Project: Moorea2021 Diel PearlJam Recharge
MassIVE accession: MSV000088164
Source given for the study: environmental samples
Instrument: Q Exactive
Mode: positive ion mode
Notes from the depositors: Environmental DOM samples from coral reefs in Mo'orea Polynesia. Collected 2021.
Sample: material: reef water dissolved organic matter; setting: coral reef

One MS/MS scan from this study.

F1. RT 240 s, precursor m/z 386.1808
ABUNDANT (over 40%): [114.091, 333.134 [C18H21O6+ (loss of 2 H2O + NH3)], 351.107, 351.145 [C18H23O7+ (loss of H2O + NH3)]]
LESS ABUNDANT (10 to 40%): [100.076, 128.071, 187.112 [C13H15O+], 201.091 [C13H13O2+], 215.107, 217.086, 217.123 [C14H17O2+], 231.101, 241.123 [C16H17O2+], 241.155, 242.138 [C12H20NO4+], 243.102 [C15H15O3+], 243.138 [C16H19O2+], 245.118 [C15H17O3+], 259.097 [C15H15O4+], 259.134 [C16H19O3+], 269.118 [C17H17O3+], 273.112 [C16H17O4+], 277.108 [C15H17O5+], 287.092 [C16H15O5+ (loss of C2H13NO3)], 287.128 [C17H19O4+ (loss of CH9NO4)], 305.102 [C16H17O6+ (loss of C2H11NO2)], 305.138 [C17H21O5+ (loss of CH7NO3)], 315.123 [C18H19O5+ (loss of H9NO3)], 323.113 [C16H19O7+ (loss of C2H9NO)], 323.149 [C17H23O6+ (loss of CH5NO2)], 333.096, 369.116, 369.158, 386.186]
LOW ABUNDANCE (up to 10%): [203.107 [C13H15O2+], 333.170]
Result: Ion formula C18H28NO8+; adduct and structure open. Estimated probability 0.99.
